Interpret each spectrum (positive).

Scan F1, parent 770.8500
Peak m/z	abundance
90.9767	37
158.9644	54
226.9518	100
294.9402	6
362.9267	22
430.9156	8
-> Unknown. Eluted at 453 s.

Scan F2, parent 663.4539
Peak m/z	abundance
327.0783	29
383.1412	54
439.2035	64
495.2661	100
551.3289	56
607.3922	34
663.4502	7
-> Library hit: Tris(2,4-di-tert-butylphenyl)phosphate; C42H63O4P; [M+H]+; CC(C)(C)c1ccc(OP(=O)(Oc2ccc(C(C)(C)C)cc2C(C)(C)C)Oc2ccc(C(C)(C)C)cc2C(C)(C)C)c(C(C)(C)C)c1. Eluted at 457 s.
Peaks: 383.1412: C22H24O4P+ | 439.2035: C26H32O4P+ | 495.2661: C30H40O4P+ (C12H24 lost) | 551.3289: C34H48O4P+ (C8H16 lost) | 607.3922: C38H56O4P+ (C4H8 lost) | 663.4502: C42H64O4P+ (precursor)

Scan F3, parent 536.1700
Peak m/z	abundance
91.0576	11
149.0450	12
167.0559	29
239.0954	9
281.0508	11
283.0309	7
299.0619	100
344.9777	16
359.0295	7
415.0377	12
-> Unassigned. Eluted at 404 s.

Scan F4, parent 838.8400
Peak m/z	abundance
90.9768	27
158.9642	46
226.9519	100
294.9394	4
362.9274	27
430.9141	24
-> Not annotated. Eluted at 445 s.

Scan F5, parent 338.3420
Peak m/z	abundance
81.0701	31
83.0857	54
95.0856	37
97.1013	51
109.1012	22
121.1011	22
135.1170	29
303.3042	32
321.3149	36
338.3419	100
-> Ion formula C22H44NO+; adduct and structure open. Possibly formed in the source. Eluted at 371 s.
Peaks: 81.0701: C6H9+ | 83.0857: C6H11+ | 95.0856: C7H11+ | 97.1013: C7H13+ | 109.1012: C8H13+ | 121.1011: C9H13+ | 135.1170: C10H15+ | 303.3042: C22H39+ (H2O + NH3 lost) | 321.3149: C22H41O+ (NH3 lost) | 338.3419: C22H44NO+ (precursor)

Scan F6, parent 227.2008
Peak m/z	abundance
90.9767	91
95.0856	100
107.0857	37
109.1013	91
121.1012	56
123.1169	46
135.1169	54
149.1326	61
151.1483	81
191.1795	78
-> Ion C14H27O2+, likely [M+H]+ of C14H26O2; structure open. Eluted at 291 s.
Peaks: 95.0856: C7H11+ (C7H16O2 lost) | 107.0857: C8H11+ (C6H16O2 lost) | 109.1013: C8H13+ (C6H14O2 lost) | 121.1012: C9H13+ (C5H14O2 lost) | 123.1169: C9H15+ (C5H12O2 lost) | 149.1326: C11H17+ (C3H10O2 lost) | 151.1483: C11H19+ (C3H8O2 lost) | 191.1795: C14H23+ (2 H2O lost)

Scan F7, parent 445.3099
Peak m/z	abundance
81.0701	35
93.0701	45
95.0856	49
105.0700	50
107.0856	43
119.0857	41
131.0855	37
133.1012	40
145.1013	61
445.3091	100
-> Best ion formula, uncertain: C31H41O2+. Eluted at 304 s.
Peaks: 81.0701: C6H9+ | 93.0701: C7H9+ | 95.0856: C7H11+ | 105.0700: C8H9+ | 107.0856: C8H11+ | 119.0857: C9H11+ | 131.0855: C10H11+ | 133.1012: C10H13+ | 145.1013: C11H13+ | 445.3091: C31H41O2+ (precursor)

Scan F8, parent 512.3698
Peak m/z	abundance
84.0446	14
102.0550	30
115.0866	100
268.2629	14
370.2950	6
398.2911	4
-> Ion C27H50N3O6+, likely [M+H]+ of C27H49N3O6; structure open. Eluted at 310 s.
Peaks: 84.0446: C4H6NO+ | 102.0550: C4H8NO2+ | 115.0866: C5H11N2O+ | 268.2629: C17H34NO+ | 370.2950: C21H40NO4+ (C6H10N2O2 lost) | 398.2911: C22H40NO5+ (C5H10N2O lost)
Ranked candidates for C27H49N3O6 [M+H]+: CCCCCCCCCCCCCCC(O)CC(=O)NC(CCC(=O)O)C(=O)N1CCCC1C(N)=O (in silico): 6% | CCCCCCCCCCCCCCC(O)CC(=O)NC(CCC(=O)O)C(=O)NC1CCCNC1=O (in silico): 4% | not listed: 90%

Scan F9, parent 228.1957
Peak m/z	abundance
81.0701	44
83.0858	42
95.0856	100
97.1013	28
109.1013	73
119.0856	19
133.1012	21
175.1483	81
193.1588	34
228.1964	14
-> Ion formula C13H26NO2+; adduct and structure open. Eluted at 346 s.
Peaks: 81.0701: C6H9+ (C7H17NO2 lost) | 83.0858: C6H11+ (C7H15NO2 lost) | 95.0856: C7H11+ (C6H15NO2 lost) | 97.1013: C7H13+ (C6H13NO2 lost) | 109.1013: C8H13+ (C5H13NO2 lost) | 119.0856: C9H11+ (C4H15NO2 lost) | 133.1012: C10H13+ (C3H13NO2 lost) | 175.1483: C13H19+ (2 H2O + NH3 lost) | 193.1588: C13H21O+ (H2O + NH3 lost) | 228.1964: C13H26NO2+ (precursor)

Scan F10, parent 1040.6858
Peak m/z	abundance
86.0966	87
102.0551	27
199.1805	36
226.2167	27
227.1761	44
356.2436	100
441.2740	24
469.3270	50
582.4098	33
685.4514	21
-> Ion formula C52H94N7O14+; adduct and structure open. Eluted at 326 s.
Peaks: 86.0966: C5H12N+ | 102.0551: C4H8NO2+ | 199.1805: C11H23N2O+ | 226.2167: C14H28NO+ | 227.1761: C12H23N2O2+

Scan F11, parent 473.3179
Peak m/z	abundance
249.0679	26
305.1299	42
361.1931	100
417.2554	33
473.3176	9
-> Ion C29H46O3P+, likely [M+H]+ of C29H45O3P; structure open. Eluted at 358 s.
Peaks: 249.0679: C13H14O3P+ | 305.1299: C17H22O3P+ (C12H24 lost) | 361.1931: C21H30O3P+ (C8H16 lost) | 417.2554: C25H38O3P+ (C4H8 lost) | 473.3176: C29H46O3P+ (precursor)
Ranked candidates for C29H45O3P [M+H]+: CC(C)(C)c1ccc(OP(C)(=O)Oc2ccc(C(C)(C)C)cc2C(C)(C)C)c(C(C)(C)C)c1: 25% | bis(2,4-ditert-butylphenyl) methyl phosphite, COP(Oc1ccc(C(C)(C)C)cc1C(C)(C)C)Oc1ccc(C(C)(C)C)cc1C(C)(C)C: 14% | Cc1cc(C(C)(C)C)c(OP(O)Oc2ccc(C(C)(C)C)cc2C(C)(C)C)c(C(C)(C)C)c1: 11% | not listed: 50%

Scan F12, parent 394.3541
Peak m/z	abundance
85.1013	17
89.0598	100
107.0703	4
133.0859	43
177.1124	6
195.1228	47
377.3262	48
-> Ion C21H48NO5+, likely [M+NH4]+ of C21H44O5; structure open. Eluted at 337 s.
Peaks: 85.1013: C6H13+ | 107.0703: C4H11O3+ | 195.1228: C8H19O5+ (C13H29N lost) | 377.3262: C21H45O5+ (NH3 lost)
Ranked candidates for C21H44O5 [M+NH4]+: 2-[2-[2-(2-tridecoxyethoxy)ethoxy]ethoxy]ethanol, CCCCCCCCCCCCCOCCOCCOCCOCCO: 13% | 2-[2-[2-(2-tridecan-7-yloxyethoxy)ethoxy]ethoxy]ethanol, CCCCCCC(CCCCCC)OCCOCCOCCOCCO: 6% | CCCCCCCCCCCC(C)OCCOCCOCCOCCO (in silico): 4% | not listed: 77%

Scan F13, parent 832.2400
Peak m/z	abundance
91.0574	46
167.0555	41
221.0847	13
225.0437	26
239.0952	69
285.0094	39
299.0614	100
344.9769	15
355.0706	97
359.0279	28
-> Unknown. Eluted at 355 s.

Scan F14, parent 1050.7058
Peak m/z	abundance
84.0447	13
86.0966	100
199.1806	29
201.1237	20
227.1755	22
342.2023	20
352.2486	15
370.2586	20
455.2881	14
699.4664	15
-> Ion C54H96N7O13+, likely [M+H]+ of C54H95N7O13; structure open. Eluted at 348 s.
Peaks: 84.0447: C4H6NO+ | 86.0966: C5H12N+ | 199.1806: C11H23N2O+ | 201.1237: C9H17N2O3+ | 227.1755: C12H23N2O2+ | 342.2023: C16H28N3O5+ | 370.2586: C20H36NO5+
Ranked candidates for C54H95N7O13 [M+H]+: CC(C)CCCCCCCCCC1CC(=O)NC(CCC(=O)O)C(=O)NC(CC(C)C)C(=O)NC(CC(C)C)C(=O)NC(CC(C)C)C(=O)NC(CC(=O)O)C(=O)NC(CC(C)C)C(=O)NC(CC(C)C)C(=O)O1 (in silico): 19% | [Ile4,7]Surfactin, CCCCCCCCCCCCC1CC(=O)NC(CCC(=O)O)C(=O)NC(CC(C)C)C(=O)NC(CC(C)C)C(=O)NC(C(C)CC)C(=O)NC(CC(=O)O)C(=O)NC(CC(C)C)C(=O)NC(C(C)CC)C(=O)O1: 3% | not listed: 78%

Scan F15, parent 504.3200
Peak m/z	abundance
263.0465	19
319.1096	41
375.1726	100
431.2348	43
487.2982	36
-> Unknown. Eluted at 342 s.

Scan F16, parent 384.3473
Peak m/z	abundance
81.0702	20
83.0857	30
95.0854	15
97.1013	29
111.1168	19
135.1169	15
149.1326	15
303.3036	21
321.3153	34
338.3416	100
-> Ion C23H46NO3+, likely [M+H]+ of C23H45NO3; structure open. Eluted at 349 s.
Peaks: 81.0702: C6H9+ | 83.0857: C6H11+ | 95.0854: C7H11+ | 97.1013: C7H13+ | 111.1168: C8H15+ | 135.1169: C10H15+ | 149.1326: C11H17+ | 303.3036: C22H39+ (CH7NO3 lost) | 321.3153: C22H41O+ (CH5NO2 lost) | 338.3416: C22H44NO+ (CH2O2 lost)
Ranked candidates for C23H45NO3 [M+H]+: 23-amino-23-oxotricosanoic acid, NC(=O)CCCCCCCCCCCCCCCCCCCCCC(=O)O: 14% | not listed: 86%

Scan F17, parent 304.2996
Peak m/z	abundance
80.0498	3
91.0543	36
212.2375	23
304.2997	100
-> Benzododecinium, CCCCCCCCCCCC[N+](C)(C)Cc1ccccc1 or a close isomer (C21H38N, [M]+). Eluted at 316 s.
Peaks: 80.0498: C5H6N+ | 91.0543: C7H7+ | 212.2375: C14H30N+ (C7H8 lost) | 304.2997: C21H38N+ (precursor)
Ranked candidates for C21H38N [M]+: Benzododecinium, CCCCCCCCCCCC[N+](C)(C)Cc1ccccc1: 97% | not listed: 3%

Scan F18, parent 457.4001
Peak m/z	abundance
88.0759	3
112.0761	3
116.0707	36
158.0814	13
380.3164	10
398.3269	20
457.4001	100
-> Ion formula C26H53N2O4+; adduct and structure open. Eluted at 311 s.
Peaks: 88.0759: C4H10NO+ | 112.0761: C6H10NO+ | 116.0707: C5H10NO2+ | 158.0814: C7H12NO3+ | 380.3164: C23H42NO3+ (C3H11NO lost) | 398.3269: C23H44NO4+ (C3H9N lost) | 457.4001: C26H53N2O4+ (precursor)

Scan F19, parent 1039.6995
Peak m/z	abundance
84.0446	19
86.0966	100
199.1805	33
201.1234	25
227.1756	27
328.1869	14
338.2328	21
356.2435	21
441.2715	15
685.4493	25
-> Surfactin B, CC(C)CCCCCCCCC1CC(=O)NC(CCC(=O)O)C(=O)NC(CC(C)C)C(=O)NC(CC(C)C)C(=O)NC(C(C)C)C(=O)NC(CC(=O)O)C(=O)NC(CC(C)C)C(=O)NC(CC(C)C)C(=O)O1 or a close isomer (C52H91N7O13, [M+NH4]+). Class: Peptidomimetics. Eluted at 340 s.
Peaks: 84.0446: C4H6NO+ | 86.0966: C5H12N+ | 199.1805: C11H23N2O+ | 201.1234: C9H17N2O3+ | 227.1756: C12H23N2O2+ | 328.1869: C15H26N3O5+
Ranked candidates for C52H91N7O13 [M+NH4]+: Surfactin B, CC(C)CCCCCCCCC1CC(=O)NC(CCC(=O)O)C(=O)NC(CC(C)C)C(=O)NC(CC(C)C)C(=O)NC(C(C)C)C(=O)NC(CC(=O)O)C(=O)NC(CC(C)C)C(=O)NC(CC(C)C)C(=O)O1: 17% | Surfactin, CCCCCCCCCCCC1CC(=O)NC(CCC(=O)O)C(=O)NC(CC(C)C)C(=O)NC(CC(C)C)C(=O)NC(C(C)C)C(=O)NC(CC(=O)O)C(=O)NC(CC(C)C)C(=O)NC(CC(C)C)C(=O)O1: 9% | CCC(C)C1NC(=O)C(CC(C)C)NC(=O)C(CC(=O)O)NC(=O)C(C(C)C)NC(=O)C(CC(C)C)NC(=O)C(CC(C)C)NC(=O)C(CCC(=O)O)NC(=O)CC(CCCCCCCCC(C)C)OC1=O: 6% | CCC(C)CCCCCCCC1CC(=O)NC(CCC(=O)O)C(=O)NC(CC(C)C)C(=O)NC(CC(C)C)C(=O)NC(C(C)C)C(=O)NC(CC(=O)O)C(=O)NC(CC(C)C)C(=O)NC(CC(C)C)C(=O)O1: 4% | not listed: 64%

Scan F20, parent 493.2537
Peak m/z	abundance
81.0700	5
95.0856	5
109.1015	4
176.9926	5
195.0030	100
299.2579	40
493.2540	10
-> Lipid LPG 15:0 (C21H43O9P, [M+Na]+); chains and positions are not fixed. Eluted at 294 s.
Peaks: 81.0700: C6H9+ | 95.0856: C7H11+ | 109.1015: C8H13+ | 176.9926: C3H7NaO5P+ | 195.0030: C3H9NaO6P+ | 299.2579: C18H35O3+ (C3H8NaO6P lost) | 493.2540: C21H43NaO9P+ (precursor)

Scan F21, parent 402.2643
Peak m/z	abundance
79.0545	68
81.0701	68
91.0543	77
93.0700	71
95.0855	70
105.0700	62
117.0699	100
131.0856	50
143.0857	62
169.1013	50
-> Ion formula C24H36NO4+; adduct and structure open. Eluted at 324 s.
Peaks: 79.0545: C6H7+ | 81.0701: C6H9+ | 91.0543: C7H7+ | 93.0700: C7H9+ | 95.0855: C7H11+ | 105.0700: C8H9+ | 117.0699: C9H9+ | 131.0856: C10H11+ | 143.0857: C11H11+ | 169.1013: C13H13+

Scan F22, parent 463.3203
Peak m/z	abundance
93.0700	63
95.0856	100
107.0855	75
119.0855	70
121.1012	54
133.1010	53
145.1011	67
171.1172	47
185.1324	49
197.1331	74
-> Best ion formula, uncertain: C31H43O3+. Eluted at 292 s.
Peaks: 93.0700: C7H9+ | 95.0856: C7H11+ | 107.0855: C8H11+ | 119.0855: C9H11+ | 121.1012: C9H13+ | 133.1010: C10H13+ | 145.1011: C11H13+ | 171.1172: C13H15+ | 185.1324: C14H17+ | 197.1331: C15H17+

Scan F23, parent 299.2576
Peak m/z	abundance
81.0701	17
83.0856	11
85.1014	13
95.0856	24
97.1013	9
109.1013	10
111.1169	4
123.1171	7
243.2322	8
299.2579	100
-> Ion formula C18H35O3+; adduct and structure open. Eluted at 293 s.
Peaks: 81.0701: C6H9+ | 83.0856: C6H11+ | 85.1014: C6H13+ | 95.0856: C7H11+ | 97.1013: C7H13+ | 109.1013: C8H13+ (C10H22O3 lost) | 111.1169: C8H15+ (C10H20O3 lost) | 123.1171: C9H15+ (C9H20O3 lost) | 243.2322: C15H31O2+ (C3H4O lost) | 299.2579: C18H35O3+ (precursor)

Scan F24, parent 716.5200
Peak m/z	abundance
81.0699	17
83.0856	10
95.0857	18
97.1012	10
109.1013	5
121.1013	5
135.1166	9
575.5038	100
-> PE 34:2, C39H74NO8P, [M+H]+; phosphatidylethanolamine by its class-specific fragments. Sum composition; the individual chains are not resolved. Eluted at 335 s.
Peaks: 81.0699: C6H9+ | 83.0856: C6H11+ | 95.0857: C7H11+ | 97.1012: C7H13+ | 109.1013: C8H13+ | 121.1013: C9H13+ | 135.1166: C10H15+ | 575.5038: C37H67O4+ (C2H8NO4P lost)

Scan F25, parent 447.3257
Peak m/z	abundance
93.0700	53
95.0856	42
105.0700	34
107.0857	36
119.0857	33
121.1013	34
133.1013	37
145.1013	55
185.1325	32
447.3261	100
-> The ion is best explained as C31H43O2+. Eluted at 327 s.
Peaks: 93.0700: C7H9+ | 95.0856: C7H11+ | 105.0700: C8H9+ | 107.0857: C8H11+ | 119.0857: C9H11+ | 121.1013: C9H13+ | 133.1013: C10H13+ | 145.1013: C11H13+ | 185.1325: C14H17+ | 447.3261: C31H43O2+ (precursor)

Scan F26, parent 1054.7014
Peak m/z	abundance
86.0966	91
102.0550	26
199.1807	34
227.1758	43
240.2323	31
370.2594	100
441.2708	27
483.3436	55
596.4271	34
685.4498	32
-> Ion formula C53H96N7O14+; adduct and structure open. Class: Carboxylic acids and derivatives. Eluted at 331 s.
Peaks: 86.0966: C5H12N+ | 102.0550: C4H8NO2+ | 199.1807: C11H23N2O+ | 227.1758: C12H23N2O2+ | 240.2323: C15H30NO+

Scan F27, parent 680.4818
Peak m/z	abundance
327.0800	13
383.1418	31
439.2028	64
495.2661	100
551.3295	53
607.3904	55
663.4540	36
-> Tris(2,4-di-tert-butylphenyl)phosphate, CC(C)(C)c1ccc(OP(=O)(Oc2ccc(C(C)(C)C)cc2C(C)(C)C)Oc2ccc(C(C)(C)C)cc2C(C)(C)C)c(C(C)(C)C)c1 or a close isomer (C42H63O4P, [M+NH4]+). Eluted at 330 s.
Peaks: 383.1418: C22H24O4P+ | 439.2028: C26H32O4P+ | 495.2661: C30H40O4P+ (C12H27N lost) | 551.3295: C34H48O4P+ (C8H19N lost) | 607.3904: C38H56O4P+ (C4H11N lost) | 663.4540: C42H64O4P+ (NH3 lost)
Ranked candidates for C42H63O4P [M+NH4]+: Tris(2,4-di-tert-butylphenyl)phosphate, CC(C)(C)c1ccc(OP(=O)(Oc2ccc(C(C)(C)C)cc2C(C)(C)C)Oc2ccc(C(C)(C)C)cc2C(C)(C)C)c(C(C)(C)C)c1: 42% | not listed: 58%

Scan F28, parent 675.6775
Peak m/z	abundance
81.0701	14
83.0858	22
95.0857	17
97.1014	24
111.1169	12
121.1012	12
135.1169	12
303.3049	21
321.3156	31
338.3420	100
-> Ion formula C44H87N2O2+; adduct and structure open. Eluted at 372 s.
Peaks: 81.0701: C6H9+ | 83.0858: C6H11+ | 95.0857: C7H11+ | 97.1014: C7H13+ | 111.1169: C8H15+ | 121.1012: C9H13+ | 135.1169: C10H15+ | 303.3049: C22H39+ | 321.3156: C22H41O+ | 338.3420: C22H44NO+

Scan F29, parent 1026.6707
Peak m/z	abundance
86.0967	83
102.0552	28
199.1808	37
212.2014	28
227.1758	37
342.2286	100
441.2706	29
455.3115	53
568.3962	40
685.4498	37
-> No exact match. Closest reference: Surfactin A, CC(C)CCCCCCCC1CC(=O)NC(CCC(=O)O)C(=O)NC(CC(C)C)C(=O)NC(CC(C)C)C(=O)NC(C(C)C)C(=O)NC(CC(=O)O)C(=O)NC(CC(C)C)C(=O)NC(CC(C)C)C(=O)O1 ([M+H]+ 1008.6591), shifted by +18.0106 (+H2O). (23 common, 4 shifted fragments) Ion formula C51H92N7O14+. Likely change: water added: a hydrated form, or a less dehydrated ion of the same compound. The link is tentative. Eluted at 321 s.
Peaks: 86.0967: C5H12N+ | 102.0552: C4H8NO2+ | 199.1808: C11H23N2O+ | 212.2014: C13H26NO+ | 227.1758: C12H23N2O2+

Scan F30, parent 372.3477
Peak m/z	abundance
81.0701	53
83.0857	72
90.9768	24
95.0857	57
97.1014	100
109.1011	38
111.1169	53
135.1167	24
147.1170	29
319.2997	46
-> Ion formula C22H46NO3+; adduct and structure open. Eluted at 317 s.
Peaks: 81.0701: C6H9+ | 83.0857: C6H11+ | 95.0857: C7H11+ | 97.1014: C7H13+ | 109.1011: C8H13+ | 111.1169: C8H15+ | 135.1167: C10H15+ | 147.1170: C11H15+ | 319.2997: C22H39O+ (2 H2O + NH3 lost)

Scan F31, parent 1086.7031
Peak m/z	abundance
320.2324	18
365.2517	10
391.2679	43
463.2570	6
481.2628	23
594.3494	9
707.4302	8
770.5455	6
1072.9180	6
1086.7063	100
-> Ion C55H97N7NaO13+, likely [M+Na]+ of C55H97N7O13; structure open. Class: Peptidomimetics. Eluted at 354 s.

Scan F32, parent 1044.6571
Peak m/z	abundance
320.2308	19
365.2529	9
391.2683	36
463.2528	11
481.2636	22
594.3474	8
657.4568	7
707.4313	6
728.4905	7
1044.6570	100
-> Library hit: Surfactin B; C52H91N7O13; [M+Na]+; N1C(=O)C(CCC(=O)O)NC(=O)CC(CCCCCCCCC(C)C)OC(=O)C(CC(C)C)NC(=O)C(CC(C)C)NC(=O)C(CC(=O)O)NC(=O)C(C(C)C)NC(=O)C(CC(C)C)NC(=O)C1CC(C)C. The spectrum does not place double bonds or branches. Eluted at 339 s.

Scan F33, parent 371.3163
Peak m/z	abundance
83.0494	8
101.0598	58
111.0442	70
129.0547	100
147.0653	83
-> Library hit: Di(2-ethylhexyl) adipate; C22H42O4; [M+H]+; CCC(CCCC)COC(=O)CCCCC(=O)OCC(CC)CCCC. Eluted at 358 s.
Peaks: 83.0494: C5H7O+ | 101.0598: C5H9O2+ | 111.0442: C6H7O2+ | 129.0547: C6H9O3+ | 147.0653: C6H11O4+

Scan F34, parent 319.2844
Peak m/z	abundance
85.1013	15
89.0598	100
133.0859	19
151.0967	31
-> Tentative: Triethylene Glycol Monododecyl Ether (C18H38O4, [M+H]+), OCCOCCOCCOCCCCCCCCCCCC, or a close isomer. Branching and double-bond position are not determined by this spectrum. Eluted at 330 s.
Peaks: 85.1013: C6H13+ | 151.0967: C6H15O4+ (C12H24 lost)

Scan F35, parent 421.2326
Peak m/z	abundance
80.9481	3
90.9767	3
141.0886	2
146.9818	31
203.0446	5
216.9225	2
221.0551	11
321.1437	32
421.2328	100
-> Ion C18H39NaO7P+, likely [M+Na]+ of C18H39O7P; structure open. Eluted at 315 s.
Peaks: 141.0886: C6H14NaO2+ | 146.9818: C2H5NaO4P+ | 203.0446: C6H13NaO4P+ | 221.0551: C6H15NaO5P+ | 321.1437: C12H27NaO6P+ (C6H12O lost) | 421.2328: C18H39NaO7P+ (precursor)
Ranked candidates for C18H39O7P [M+Na]+: Tri(butoxyethyl)phosphate, CCCCOCCOP(=O)(OCCOCCCC)OCCOCCCC: 17% | not listed: 83%

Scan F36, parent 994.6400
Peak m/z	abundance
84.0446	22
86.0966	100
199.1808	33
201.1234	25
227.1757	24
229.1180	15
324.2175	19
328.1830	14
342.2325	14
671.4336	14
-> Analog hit: Surfactin A | CC(C)CCCCCCCC1CC(=O)NC(CCC(=O)O)C(=O)NC(CC(C)C)C(=O)NC(CC(C)C)C(=O)NC(C(C)C)C(=O)NC(CC(=O)O)C(=O)NC(CC(C)C)C(=O)NC(CC(C)C)C(=O)O1 | [M+H]+ | delta -14.0157 | -CH2. 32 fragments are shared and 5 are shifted. Likely C50H87N7O13, observed as [M+H]+. Probably one CH2 fewer (demethylated form or lower homolog); the site is not known. Eluted at 336 s.
Peaks: 84.0446: C4H6NO+ | 86.0966: C5H12N+ | 199.1808: C11H23N2O+ | 201.1234: C9H17N2O3+ | 227.1757: C12H23N2O2+ | 229.1180: C10H17N2O4+ | 328.1830: C10H26N5O7+

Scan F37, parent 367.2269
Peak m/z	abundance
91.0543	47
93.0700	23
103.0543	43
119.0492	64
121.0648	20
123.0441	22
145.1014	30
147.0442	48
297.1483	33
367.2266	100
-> Ion formula C24H31O3+; adduct and structure open. Eluted at 314 s.
Peaks: 91.0543: C7H7+ | 93.0700: C7H9+ | 103.0543: C8H7+ | 119.0492: C8H7O+ | 121.0648: C8H9O+ | 123.0441: C7H7O2+ | 145.1014: C11H13+ | 147.0442: C9H7O2+ | 297.1483: C19H21O3+ (C5H10 lost) | 367.2266: C24H31O3+ (precursor)

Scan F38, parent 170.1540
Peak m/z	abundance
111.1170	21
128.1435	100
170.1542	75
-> Ion C10H20NO+, likely [M+H]+ of C10H19NO; structure open. Eluted at 460 s.
Peaks: 111.1170: C8H15+ (C2H5NO lost) | 128.1435: C8H18N+ (C2H2O lost) | 170.1542: C10H20NO+ (precursor)

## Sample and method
Organism: Bacillus
Acquired on: Q Exactive
This injection: strain: 6639; setting: 30 C incubation; medium: M solid medium
Data set: Bacillus 6639
